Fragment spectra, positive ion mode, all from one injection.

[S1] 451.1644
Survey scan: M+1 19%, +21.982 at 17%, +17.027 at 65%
57.0702/640 C4H9+|83.0497/1661 C5H7O+
117.0100/1182|165.0314/1421 C5H10O4P+
175.0156/2307 C6H8O4P+|231.0783/798 C10H16O4P+
275.0679/1132|321.0286/626 C11H15O7P2+
331.1306/5127|377.0910/1466 C15H23O7P2+ (C4H10O lost)
387.1928/3052|395.1024/4341 C15H25O8P2+ (C4H8 lost)
433.1543/2494 C19H31O7P2+ (H2O lost)|451.1647/10000 C19H33O8P2+ precursor
What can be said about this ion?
Level 4: C19H33O8P2+. RT 15.2 min. CE 30.

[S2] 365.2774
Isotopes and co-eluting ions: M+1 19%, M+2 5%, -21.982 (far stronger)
94.9432/146|107.9668/115
126.0527/1107 C4H9NNaO2+|209.7797/119
240.2327/991 C15H30NO+|260.2545/126
262.2140/1320 C15H29NNaO+|307.2719/1627 C17H36N2NaO+ (C2H2O2 lost)
365.2774/10000 C19H38N2NaO3+ precursor
Identity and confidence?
[M+Na]+ of C19H38N2O3: Lauramidopropyl betaine, CCCCCCCCCCCC(=O)NCCC[N+](C)(C)CC(=O)[O-], or an isomer much like it. Likely class: Carboxylic acids and derivatives. (p = 0.94). RT 15.1 min. CE 30.
Chance of each structure for C19H38N2O3 [M+Na]+: Lauramidopropyl betaine, CCCCCCCCCCCC(=O)NCCC[N+](C)(C)CC(=O)[O-] (0.94) | other (0.06)

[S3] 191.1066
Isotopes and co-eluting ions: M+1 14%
59.0493/347 C3H7O+|66.0879/202
73.0284/5054 C3H5O2+|95.0857/573 C7H11+ (C5H4O2 lost)
105.9629/1074|135.0804/887 C9H11O+ (C3H4O lost)
139.9823/261|145.1014/1024 C11H13+ (CH2O2 lost)
149.9532/276|163.1123/523 C11H15O+ (CO lost)
167.9773/748|173.0964/7881 C12H13O+ (H2O lost)
173.1331/266|191.1069/10000 C12H15O2+ precursor
Best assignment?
Ion formula C12H15O2+; adduct and structure open. (p = 0.99). RT 15.1 min. CE 30.

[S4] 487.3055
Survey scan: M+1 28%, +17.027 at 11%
62.0777/2365|95.0857/3000 C7H11+
107.0857/2737 C8H11+|121.1012/2412 C9H13+
145.1013/2759 C11H13+|159.1167/2786 C12H15+
161.1322/4316 C12H17+|173.1321/5596 C13H17+
216.1182/2439|279.2880/2234
405.2782/3816 C28H37O2+ (CH6O4 lost)|423.2885/9956
451.2860/5386 C29H39O4+ (2 H2O lost)|469.2948/10000 C29H41O5+ (H2O lost)
Identity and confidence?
Ion formula C29H43O6+; adduct and structure open. (p = 0.99). RT 15.1 min. CE 30.
Chance of each structure for C29H44O7 [M+H-H2O]+: CC1(C)CC(O)C23CCC4C5(C)CCC6C(C)(CC(O)C(O)C6(C)C(=O)O)C5CCC4(OC2=O)C3C1 (0.06) | CC1(C)CC(O)C2(C(=O)O)CCC3=C(CCC4C3(C)CCC3C4(C)CC(O)C(O)C3(C)C(=O)O)C2C1 (0.04) | CC1(C)CCC2(C(=O)O)CCC3(C)C(=CCC4C3CCC3C4(C)CC(O)C(O)C3(C)C(=O)O)C2C1O (0.04) | other (0.86)

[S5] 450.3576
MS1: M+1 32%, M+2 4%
107.0857/378|147.1167/352
159.1168/588 C12H15+|209.1079/293
213.1635/594 C16H21+|227.1791/575 C17H23+
241.1957/428 C18H25+|255.2104/488
303.2320/296|331.1303/461
355.2631/318|365.2779/742
397.3103/10000 C27H41O2+ (2 H2O + NH3 lost)|415.3209/5693 C27H43O3+ (H2O + NH3 lost)
Identity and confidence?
C27H48NO4+; most likely C27H44O4 as [M+NH4]+. No structure assigned. Likely class: Steroids and steroid derivatives. (p = 0.93). RT 15.1 min. CE 30.

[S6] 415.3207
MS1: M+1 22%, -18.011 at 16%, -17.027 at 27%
81.0705/467 C6H9+|97.1017/308
105.0702/392|107.0857/326
119.0859/466 C9H11+|157.1012/318
159.1172/356|199.1484/430 C15H19+
213.1642/548 C16H21+|227.1803/474 C17H23+
241.1951/355|255.2122/473
397.3105/10000 C27H41O2+ (H2O lost)|415.3221/2482 C27H43O3+ precursor
Which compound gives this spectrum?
Ion formula C27H43O3+; adduct and structure open. Likely class: Steroids and steroid derivatives. (p = 1.00) Co-elutes with S5, which gives this ion as a fragment: possibly formed in the source. RT 15.1 min. CE 30.

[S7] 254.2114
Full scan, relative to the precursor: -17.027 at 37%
57.0702/793 C4H9+|67.0543/633 C5H7+
69.0699/1114 C5H9+|83.0860/781 C6H11+
95.0856/1043 C7H11+|109.1011/951 C8H13+
121.1013/708 C9H13+|135.1170/560 C10H15+
138.1278/622 C9H16N+|152.1430/632 C10H18N+
191.1800/681 C14H23+ (CH5NO2 lost)|208.2068/1720 C14H26N+ (CH2O2 lost)
236.2003/1115 C15H26NO+ (H2O lost)|254.2115/10000 C15H28NO2+ precursor
What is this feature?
Ion formula C15H28NO2+; adduct and structure open. (p = 0.99). RT 15.1 min. CE 30.

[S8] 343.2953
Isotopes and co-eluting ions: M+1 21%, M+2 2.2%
95.0857/114|183.1742/241
240.2322/10000 C15H30NO+|343.2973/280 C19H39N2O3+ precursor
Annotation?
Ion formula C19H39N2O3+; adduct and structure open. Likely class: Carboxylic acids and derivatives. (p = 1.00). RT 15.1 min. CE 30.

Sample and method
Acquired on: Thermo Q Exactive Orbitrap
Sample metadata: run type: pooled QC; material: Feces; chromatography: Reversed phase; Thermo Hypersil GOLD aQ (100 x 2.1mm,1.9um)
Title: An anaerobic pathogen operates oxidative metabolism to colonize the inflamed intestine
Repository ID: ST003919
